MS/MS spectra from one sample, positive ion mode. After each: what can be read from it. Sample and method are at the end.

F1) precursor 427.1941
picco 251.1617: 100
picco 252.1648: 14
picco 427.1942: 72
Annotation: Likely formula C19H32O9 ([M+Na]+, ion C19H32NaO9+). Retention time: 2.2 min.
Assigned peaks: 427.1942 C19H32NaO9+ (precursor); 251.1617 C13H24NaO3+

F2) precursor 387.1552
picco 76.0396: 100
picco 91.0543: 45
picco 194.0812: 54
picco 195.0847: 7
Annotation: Composition C20H23N2O6+; not identified further. Likely class: Carboxylic acids and derivatives. Retention time: 1.7 min.
Assigned peaks: 194.0812 C10H12NO3+; 91.0543 C7H7+; 76.0396 C2H6NO2+

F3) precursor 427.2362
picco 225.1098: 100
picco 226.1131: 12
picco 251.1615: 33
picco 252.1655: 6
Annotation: Unassigned. Retention time: 2.1 min.

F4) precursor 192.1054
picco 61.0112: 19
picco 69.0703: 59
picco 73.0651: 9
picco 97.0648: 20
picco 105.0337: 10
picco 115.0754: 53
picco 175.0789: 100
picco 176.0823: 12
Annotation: Composition C8H18NO2S+; not identified further. Retention time: 1.6 min.
Assigned peaks: 175.0789 C8H15O2S+ loss of NH3; 115.0754 C6H11O2+ loss of C2H7NS; 97.0648 C6H9O+ loss of C2H9NOS; 73.0651 C4H9O+; 69.0703 C5H9+; 61.0112 C2H5S+

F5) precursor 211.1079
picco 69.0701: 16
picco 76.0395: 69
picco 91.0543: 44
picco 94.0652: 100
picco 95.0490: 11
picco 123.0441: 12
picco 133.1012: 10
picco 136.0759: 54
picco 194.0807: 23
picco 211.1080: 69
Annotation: Likely formula C10H14N2O3 ([M+H]+, ion C10H15N2O3+). Retention time: 1.8 min.
Assigned peaks: 211.1080 C10H15N2O3+ (precursor); 194.0807 C10H12NO3+ loss of NH3; 136.0759 C8H10NO+ loss of C2H5NO2; 123.0441 C7H7O2+ loss of C3H8N2O; 95.0490 C6H7O+; 94.0652 C6H8N+; 91.0543 C7H7+; 76.0395 C2H6NO2+; 69.0701 C5H9+
Candidates, with the chance of each: Cc1c[nH]cc1CCC(=O)NCC(=O)O as [M+H]+ (in silico): 0.13; Phenylacetylglycine, O=C(O)CNC(=O)Cc1ccccc1 as [M+NH4]+: 0.04; not listed: 0.83

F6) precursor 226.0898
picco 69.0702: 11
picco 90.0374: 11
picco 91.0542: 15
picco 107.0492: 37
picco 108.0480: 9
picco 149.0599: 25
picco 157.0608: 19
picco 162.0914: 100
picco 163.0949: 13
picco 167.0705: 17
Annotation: Likely formula C11H15NO2S ([M+H]+, ion C11H16NO2S+). Likely class: Benzene and substituted derivatives. Retention time: 1.7 min.
Assigned peaks: 162.0914 C10H12NO+ loss of CH4OS; 149.0599 C9H9O2+ loss of C2H7NS; 108.0480 C3H10NOS+; 107.0492 C7H7O+; 91.0542 C7H7+; 90.0374 C3H8NS+; 69.0702 C5H9+

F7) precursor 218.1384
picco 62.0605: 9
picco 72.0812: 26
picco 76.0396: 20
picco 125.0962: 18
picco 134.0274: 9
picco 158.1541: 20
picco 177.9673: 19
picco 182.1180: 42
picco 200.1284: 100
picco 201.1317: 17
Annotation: Composition C10H20NO4+; not identified further. Retention time: 1.6 min.
Assigned peaks: 200.1284 C10H18NO3+ loss of H2O; 182.1180 C10H16NO2+ loss of 2 H2O; 125.0962 C8H13O+ loss of C2H7NO3; 76.0396 C2H6NO2+; 72.0812 C4H10N+; 62.0605 C2H8NO+

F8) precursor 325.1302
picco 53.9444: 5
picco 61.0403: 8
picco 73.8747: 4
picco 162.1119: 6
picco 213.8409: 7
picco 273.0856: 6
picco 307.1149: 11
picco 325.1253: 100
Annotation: No annotation. Retention time: 2.2 min.

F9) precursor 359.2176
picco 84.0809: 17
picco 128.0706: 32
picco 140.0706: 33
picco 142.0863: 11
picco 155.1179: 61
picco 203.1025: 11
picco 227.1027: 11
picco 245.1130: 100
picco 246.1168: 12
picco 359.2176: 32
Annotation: Likely formula C17H30N2O6 ([M+H]+, ion C17H31N2O6+). Likely class: Carboxylic acids and derivatives. Retention time: 2.1 min.
Assigned peaks: 359.2176 C17H31N2O6+ (precursor); 245.1130 C10H17N2O5+; 227.1027 C10H15N2O4+; 203.1025 C8H15N2O4+; 155.1179 C8H15N2O+; 142.0863 C7H12NO2+; 140.0706 C7H10NO2+; 128.0706 C6H10NO2+; 84.0809 C5H10N+

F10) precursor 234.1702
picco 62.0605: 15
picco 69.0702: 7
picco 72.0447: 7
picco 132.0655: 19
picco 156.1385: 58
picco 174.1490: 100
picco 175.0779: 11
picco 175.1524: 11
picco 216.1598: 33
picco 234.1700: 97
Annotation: Likely formula C11H23NO4 ([M+H]+, ion C11H24NO4+). Retention time: 1.6 min.
Assigned peaks: 234.1700 C11H24NO4+ (precursor); 216.1598 C11H22NO3+ loss of H2O; 174.1490 C9H20NO2+ loss of C2H4O2; 156.1385 C9H18NO+ loss of C2H6O3; 132.0655 C5H10NO3+; 72.0447 C3H6NO+; 69.0702 C5H9+; 62.0605 C2H8NO+

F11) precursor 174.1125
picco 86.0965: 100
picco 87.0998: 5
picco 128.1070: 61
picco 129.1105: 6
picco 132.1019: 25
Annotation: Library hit: N-acetyl-l-leucine; C8H15NO3; [M+H]+; O=C(O)C(CC(C)C)NC(C)=O. Could also be N-Acetyl-D-allo-isoleucine (CCC(C)C(NC(C)=O)C(=O)O). Compound class: Organic acids and derivatives > Carboxylic acids and derivatives. Retention time: 1.8 min.
Assigned peaks: 132.1019 C6H14NO2+ loss of C2H2O; 128.1070 C7H14NO+ loss of CH2O2; 86.0965 C5H12N+ loss of C3H4O3

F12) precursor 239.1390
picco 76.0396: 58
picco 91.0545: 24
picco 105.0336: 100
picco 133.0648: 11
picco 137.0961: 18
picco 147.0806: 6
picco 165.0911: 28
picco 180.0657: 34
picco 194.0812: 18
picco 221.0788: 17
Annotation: Likely formula C12H15NO3 ([M+NH4]+, ion C12H19N2O3+). Retention time: 1.7 min.
Assigned peaks: 194.0812 C10H12NO3+ loss of C2H7N; 180.0657 C9H10NO3+ loss of C3H9N; 165.0911 C10H13O2+ loss of C2H6N2O; 147.0806 C10H11O+ loss of C2H8N2O2; 137.0961 C9H13O+; 133.0648 C9H9O+; 105.0336 C7H5O+; 91.0545 C7H7+; 76.0396 C2H6NO2+

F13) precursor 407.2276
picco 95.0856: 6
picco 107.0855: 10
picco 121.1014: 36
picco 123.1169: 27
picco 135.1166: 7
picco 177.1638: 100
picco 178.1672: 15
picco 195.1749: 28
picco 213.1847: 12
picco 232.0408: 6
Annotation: Likely formula C19H34O9 ([M+H]+, ion C19H35O9+). Retention time: 2.0 min.
Assigned peaks: 213.1847 C13H25O2+; 195.1749 C13H23O+; 177.1638 C13H21+; 135.1166 C10H15+; 123.1169 C9H15+; 121.1014 C9H13+; 107.0855 C8H11+; 95.0856 C7H11+

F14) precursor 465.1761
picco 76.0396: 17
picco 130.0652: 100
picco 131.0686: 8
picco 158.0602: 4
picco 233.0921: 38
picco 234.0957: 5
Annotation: Composition C24H25N4O6+; not identified further. Retention time: 2.1 min.
Assigned peaks: 233.0921 C12H13N2O3+; 158.0602 C10H8NO+; 130.0652 C9H8N+; 76.0396 C2H6NO2+

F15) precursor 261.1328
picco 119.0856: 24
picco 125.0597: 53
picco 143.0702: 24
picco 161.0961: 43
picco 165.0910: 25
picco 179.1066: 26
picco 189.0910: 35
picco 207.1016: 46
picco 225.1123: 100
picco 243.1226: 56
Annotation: Likely formula C12H20O6 ([M+H]+, ion C12H21O6+). Retention time: 2.1 min.
Assigned peaks: 243.1226 C12H19O5+ loss of H2O; 225.1123 C12H17O4+ loss of 2 H2O; 207.1016 C12H15O3+ loss of 3 H2O; 189.0910 C12H13O2+ loss of H8O4; 179.1066 C11H15O2+ loss of CH6O4; 165.0910 C10H13O2+ loss of C2H8O4; 161.0961 C11H13O+; 143.0702 C7H11O3+; 125.0597 C7H9O2+; 119.0856 C9H11+

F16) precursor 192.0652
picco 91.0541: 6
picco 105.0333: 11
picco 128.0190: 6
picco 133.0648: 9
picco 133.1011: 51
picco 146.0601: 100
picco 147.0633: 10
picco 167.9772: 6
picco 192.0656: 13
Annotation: Likely formula C10H9NO3 ([M+H]+, ion C10H10NO3+). Retention time: 1.9 min.
Assigned peaks: 192.0656 C10H10NO3+ (precursor); 146.0601 C9H8NO+ loss of CH2O2; 133.0648 C9H9O+ loss of CHNO2; 105.0333 C7H5O+ loss of C3H5NO2; 91.0541 C7H7+
Candidates for C10H9NO3 [M+H]+, with the chance of each: 5-hydroxyindole-3-acetic acid, O=C(O)Cc1c[nH]c2ccc(O)cc12: 0.42; (2-oxo-2,3-dihydro-1H-indol-3-yl)acetic acid, O=C(O)CC1C(O)=Nc2ccccc21: 0.12; not listed: 0.46

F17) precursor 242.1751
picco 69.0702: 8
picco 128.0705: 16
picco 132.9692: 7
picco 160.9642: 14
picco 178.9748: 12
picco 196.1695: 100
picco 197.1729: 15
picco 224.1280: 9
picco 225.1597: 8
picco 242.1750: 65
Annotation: Likely formula C13H23NO3 ([M+H]+, ion C13H24NO3+). Likely class: Carboxylic acids and derivatives. Retention time: 2.2 min.
Assigned peaks: 242.1750 C13H24NO3+ (precursor); 196.1695 C12H22NO+ loss of CH2O2; 128.0705 C6H10NO2+; 69.0702 C5H9+

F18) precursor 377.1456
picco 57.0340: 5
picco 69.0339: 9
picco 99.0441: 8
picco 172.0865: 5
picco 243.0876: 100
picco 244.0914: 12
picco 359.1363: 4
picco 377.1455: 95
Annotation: [M+H]+ of Riboflavin (C17H20N4O6); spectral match. Cc1cc2nc3c(=O)[nH]c(=O)nc-3n(CC(O)C(O)C(O)CO)c2cc1C. (Organoheterocyclic compounds / Pteridines and derivatives). Retention time: 2.0 min.
Assigned peaks: 377.1455 C17H21N4O6+ (precursor); 359.1363 C17H19N4O5+ loss of H2O; 172.0865 C10H10N3+; 99.0441 C5H7O2+; 69.0339 C4H5O+; 57.0340 C3H5O+

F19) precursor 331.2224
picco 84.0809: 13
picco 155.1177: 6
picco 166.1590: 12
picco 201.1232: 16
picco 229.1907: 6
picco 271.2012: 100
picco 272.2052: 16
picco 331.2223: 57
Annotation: Composition C16H31N2O5+; not identified further. Another ion of the same compound would help confirm this. Retention time: 2.1 min.
Assigned peaks: 331.2223 C16H31N2O5+ (precursor); 271.2012 C14H27N2O3+ loss of C2H4O2; 229.1907 C12H25N2O2+; 201.1232 C9H17N2O3+; 166.1590 C11H20N+; 155.1177 C8H15N2O+; 84.0809 C5H10N+

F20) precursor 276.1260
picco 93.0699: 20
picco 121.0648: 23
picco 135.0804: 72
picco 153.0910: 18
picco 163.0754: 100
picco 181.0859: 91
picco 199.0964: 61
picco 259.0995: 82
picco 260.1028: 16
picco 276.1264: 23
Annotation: Composition C12H22NO4S+; not identified further. Retention time: 2.0 min.
Assigned peaks: 276.1264 C12H22NO4S+ (precursor); 259.0995 C12H19O4S+ loss of NH3; 199.0964 C10H15O4+ loss of C2H7NS; 181.0859 C10H13O3+ loss of C2H9NOS; 163.0754 C10H11O2+; 153.0910 C9H13O2+; 135.0804 C9H11O+; 121.0648 C8H9O+; 93.0699 C7H9+

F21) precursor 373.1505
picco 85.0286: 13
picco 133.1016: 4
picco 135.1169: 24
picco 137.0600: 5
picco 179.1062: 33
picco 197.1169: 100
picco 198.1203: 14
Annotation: Likely formula C17H24O9 ([M+H]+, ion C17H25O9+). Retention time: 2.0 min.
Assigned peaks: 197.1169 C11H17O3+; 179.1062 C11H15O2+; 137.0600 C8H9O2+; 135.1169 C10H15+; 133.1016 C10H13+; 85.0286 C4H5O2+
Candidates for C17H24O9 [M+H]+, with the chance of each: CC1(C)CC(OC2OC(C(=O)O)C(O)C(O)C2O)CC2(C)OC(=O)C=C12 (in silico): 0.18; not listed: 0.82

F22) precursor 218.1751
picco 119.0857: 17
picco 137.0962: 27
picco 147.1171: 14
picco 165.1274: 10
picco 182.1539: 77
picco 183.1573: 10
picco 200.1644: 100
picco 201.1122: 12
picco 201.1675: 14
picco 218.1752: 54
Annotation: Likely formula C11H23NO3 ([M+H]+, ion C11H24NO3+). Retention time: 1.9 min.
Assigned peaks: 218.1752 C11H24NO3+ (precursor); 200.1644 C11H22NO2+ loss of H2O; 182.1539 C11H20NO+ loss of 2 H2O; 165.1274 C11H17O+ loss of 2 H2O + NH3; 147.1171 C11H15+ loss of H9NO3; 137.0962 C9H13O+ loss of C2H11NO2; 119.0857 C9H11+ loss of C2H13NO3

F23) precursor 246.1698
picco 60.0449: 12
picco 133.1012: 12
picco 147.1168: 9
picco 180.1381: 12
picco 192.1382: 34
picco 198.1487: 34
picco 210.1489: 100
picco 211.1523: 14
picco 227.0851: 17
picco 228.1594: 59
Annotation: Composition C12H24NO4+; not identified further. Retention time: 1.9 min.
Assigned peaks: 228.1594 C12H22NO3+ loss of H2O; 210.1489 C12H20NO2+ loss of 2 H2O; 198.1487 C11H20NO2+ loss of CH4O2; 192.1382 C12H18NO+ loss of 3 H2O; 180.1381 C11H18NO+ loss of CH6O3; 147.1168 C11H15+ loss of CH9NO4; 133.1012 C10H13+; 60.0449 C2H6NO+

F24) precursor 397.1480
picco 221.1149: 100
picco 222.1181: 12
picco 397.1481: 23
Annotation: Likely formula C17H26O9 ([M+Na]+, ion C17H26NaO9+). Retention time: 2.1 min.
Assigned peaks: 397.1481 C17H26NaO9+ (precursor); 221.1149 C11H18NaO3+

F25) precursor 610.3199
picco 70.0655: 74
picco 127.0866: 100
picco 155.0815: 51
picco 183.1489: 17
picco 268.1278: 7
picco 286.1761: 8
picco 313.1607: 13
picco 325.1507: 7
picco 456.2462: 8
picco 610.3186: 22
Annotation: Likely formula C27H43N7O9 ([M+H]+, ion C27H44N7O9+). Retention time: 1.6 min.
Assigned peaks: 610.3186 C27H44N7O9+ (precursor); 456.2462 C20H34N5O7+; 286.1761 C13H24N3O4+; 183.1489 C10H19N2O+; 155.0815 C7H11N2O2+; 127.0866 C6H11N2O+; 70.0655 C4H8N+
Candidates for C27H43N7O9 [M+H]+, with the chance of each: CC(C)CC(NC(=O)C1CCCN1C(=O)CNC(=O)C1CC(O)CN1C(=O)C1CCCN1C(=O)CN)C(=O)NCC(=O)O (in silico): 0.18; not listed: 0.82

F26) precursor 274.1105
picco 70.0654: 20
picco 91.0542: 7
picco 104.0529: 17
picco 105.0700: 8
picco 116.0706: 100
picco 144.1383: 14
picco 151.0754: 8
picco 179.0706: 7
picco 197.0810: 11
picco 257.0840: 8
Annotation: Ion formula probably C12H20NO4S+. Retention time: 1.9 min.
Assigned peaks: 257.0840 C12H17O4S+ loss of NH3; 197.0810 C10H13O4+ loss of C2H7NS; 179.0706 C10H11O3+ loss of C2H9NOS; 151.0754 C9H11O2+; 144.1383 C8H18NO+; 116.0706 C5H10NO2+; 105.0700 C8H9+; 104.0529 C4H10NS+; 91.0542 C7H7+; 70.0654 C4H8N+

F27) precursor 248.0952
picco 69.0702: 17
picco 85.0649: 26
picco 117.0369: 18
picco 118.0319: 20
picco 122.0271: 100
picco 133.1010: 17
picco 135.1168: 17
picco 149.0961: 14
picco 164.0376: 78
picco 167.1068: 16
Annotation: Likely formula C10H17NO4S ([M+H]+, ion C10H18NO4S+). Likely class: Carboxylic acids and derivatives. Retention time: 1.8 min.
Assigned peaks: 167.1068 C10H15O2+ loss of H3NO2S; 164.0376 C5H10NO3S+ loss of C5H8O; 149.0961 C10H13O+ loss of H5NO3S; 135.1168 C10H15+; 133.1010 C10H13+; 122.0271 C3H8NO2S+; 118.0319 C4H8NOS+; 117.0369 C5H9OS+; 85.0649 C5H9O+; 69.0702 C5H9+

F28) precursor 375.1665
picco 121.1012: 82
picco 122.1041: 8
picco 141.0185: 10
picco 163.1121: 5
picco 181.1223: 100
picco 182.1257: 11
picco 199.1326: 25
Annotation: Likely formula C17H26O9 ([M+H]+, ion C17H27O9+). Retention time: 1.8 min.
Assigned peaks: 199.1326 C11H19O3+; 181.1223 C11H17O2+; 163.1121 C11H15O+; 141.0185 C6H5O4+; 121.1012 C9H13+

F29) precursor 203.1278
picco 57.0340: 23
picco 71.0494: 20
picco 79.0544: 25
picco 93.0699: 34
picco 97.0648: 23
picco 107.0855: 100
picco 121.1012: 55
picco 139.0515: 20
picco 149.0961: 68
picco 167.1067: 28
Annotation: Likely formula C10H18O4 ([M+H]+, ion C10H19O4+). Retention time: 2.0 min.
Assigned peaks: 167.1067 C10H15O2+ loss of 2 H2O; 149.0961 C10H13O+ loss of 3 H2O; 121.1012 C9H13+ loss of CH6O4; 107.0855 C8H11+ loss of C2H8O4; 97.0648 C6H9O+; 93.0699 C7H9+; 79.0544 C6H7+; 71.0494 C4H7O+; 57.0340 C3H5O+

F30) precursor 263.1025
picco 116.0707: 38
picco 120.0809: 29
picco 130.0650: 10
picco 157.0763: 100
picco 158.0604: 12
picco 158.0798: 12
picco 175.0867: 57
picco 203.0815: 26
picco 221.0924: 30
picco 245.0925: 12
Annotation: Composition C13H15N2O4+; not identified further. Likely class: Indoles and derivatives. Retention time: 1.7 min.
Assigned peaks: 245.0925 C13H13N2O3+ loss of H2O; 221.0924 C11H13N2O3+ loss of C2H2O; 203.0815 C11H11N2O2+ loss of C2H4O2; 175.0867 C10H11N2O+ loss of C3H4O3; 158.0604 C10H8NO+; 157.0763 C10H9N2+; 130.0650 C9H8N+; 120.0809 C8H10N+; 116.0707 C5H10NO2+

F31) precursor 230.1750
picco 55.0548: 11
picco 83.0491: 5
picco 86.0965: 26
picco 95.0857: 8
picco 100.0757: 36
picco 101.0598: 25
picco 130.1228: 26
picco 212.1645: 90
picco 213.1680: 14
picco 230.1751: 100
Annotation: Likely formula C12H23NO3 ([M+H]+, ion C12H24NO3+). Retention time: 2.1 min.
Assigned peaks: 230.1751 C12H24NO3+ (precursor); 212.1645 C12H22NO2+ loss of H2O; 130.1228 C7H16NO+; 101.0598 C5H9O2+; 100.0757 C5H10NO+; 95.0857 C7H11+; 86.0965 C5H12N+; 83.0491 C5H7O+; 55.0548 C4H7+

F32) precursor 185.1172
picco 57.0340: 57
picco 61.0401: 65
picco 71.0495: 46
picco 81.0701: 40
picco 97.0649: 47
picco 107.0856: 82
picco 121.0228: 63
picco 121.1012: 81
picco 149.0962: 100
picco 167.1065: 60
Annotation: Composition C10H17O3+; not identified further. Retention time: 2.1 min.
Assigned peaks: 167.1065 C10H15O2+ loss of H2O; 149.0962 C10H13O+ loss of 2 H2O; 121.1012 C9H13+ loss of CH2O2 + H2O; 107.0856 C8H11+ loss of C2H6O3; 97.0649 C6H9O+ loss of C4H8O2; 81.0701 C6H9+; 71.0495 C4H7O+; 57.0340 C3H5O+

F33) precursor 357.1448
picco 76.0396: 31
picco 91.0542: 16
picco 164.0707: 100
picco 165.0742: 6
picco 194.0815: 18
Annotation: Composition C19H21N2O5+; not identified further. Retention time: 1.8 min.
Assigned peaks: 194.0815 C10H12NO3+; 164.0707 C9H10NO2+; 91.0542 C7H7+; 76.0396 C2H6NO2+

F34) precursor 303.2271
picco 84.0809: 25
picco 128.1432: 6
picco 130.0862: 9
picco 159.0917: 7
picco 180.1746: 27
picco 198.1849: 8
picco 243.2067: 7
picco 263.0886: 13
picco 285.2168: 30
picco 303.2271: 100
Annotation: Likely formula C15H30N2O4 ([M+H]+, ion C15H31N2O4+). Likely class: Carboxylic acids and derivatives. Retention time: 2.1 min.
Assigned peaks: 303.2271 C15H31N2O4+ (precursor); 285.2168 C15H29N2O3+ loss of H2O; 243.2067 C13H27N2O2+ loss of C2H4O2; 198.1849 C12H24NO+; 180.1746 C12H22N+; 159.0917 C10H11N2+; 130.0862 C6H12NO2+; 128.1432 C8H18N+; 84.0809 C5H10N+
Candidates for C15H30N2O4 [M+H]+, with the chance of each: CCCCCC(O)CNCCCCC(NC(C)=O)C(=O)O (in silico): 0.15; not listed: 0.85

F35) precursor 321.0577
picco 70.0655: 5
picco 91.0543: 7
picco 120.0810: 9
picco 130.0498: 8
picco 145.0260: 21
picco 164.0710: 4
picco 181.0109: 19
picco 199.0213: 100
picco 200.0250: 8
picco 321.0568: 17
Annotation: Likely formula C13H14O8 ([M+Na]+, ion C13H14NaO8+). Likely class: Organooxygen compounds. Retention time: 1.7 min.
Assigned peaks: 321.0568 C13H14NaO8+ (precursor); 199.0213 C6H8NaO6+; 181.0109 C6H6NaO5+; 145.0260 C7H6NaO2+; 91.0543 C7H7+
Candidates for C13H14O8 [M+Na]+, with the chance of each: Benzoyl glucuronide, O=C(OC1OC(C(=O)O)C(O)C(O)C1O)c1ccccc1: 0.37; not listed: 0.63

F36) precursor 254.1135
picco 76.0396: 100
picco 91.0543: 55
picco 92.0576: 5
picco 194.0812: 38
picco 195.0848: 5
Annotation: The ion is best explained as C11H16N3O4+. Retention time: 1.7 min.
Assigned peaks: 194.0812 C10H12NO3+ loss of CH4N2O; 91.0543 C7H7+; 76.0396 C2H6NO2+

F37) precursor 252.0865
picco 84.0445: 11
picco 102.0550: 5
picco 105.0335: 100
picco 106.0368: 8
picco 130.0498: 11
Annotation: [M+H]+ of 2-(phenylcarbonylamino)pentanedioic acid (C12H13NO5); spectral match. O=C(O)CCC(NC(=O)c1ccccc1)C(=O)O. Retention time: 1.8 min.
Assigned peaks: 130.0498 C5H8NO3+; 105.0335 C7H5O+ benzoyl; 102.0550 C4H8NO2+; 84.0445 C4H6NO+

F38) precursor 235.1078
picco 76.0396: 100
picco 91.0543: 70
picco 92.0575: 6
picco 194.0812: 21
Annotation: Composition C12H15N2O3+; not identified further. Likely class: Carboxylic acids and derivatives. Retention time: 1.7 min.
Assigned peaks: 194.0812 C10H12NO3+ loss of C2H3N; 91.0543 C7H7+; 76.0396 C2H6NO2+

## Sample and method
Organism: Rattus norvegicus
Acquired on: Q Exactive
Preparation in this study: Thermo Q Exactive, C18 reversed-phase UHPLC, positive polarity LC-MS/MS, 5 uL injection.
Sample metadata: method: C18 RP-UHPLC, Q Exactive, positive mode; material: urine
Tags: Urine, Plasma, metabolomics
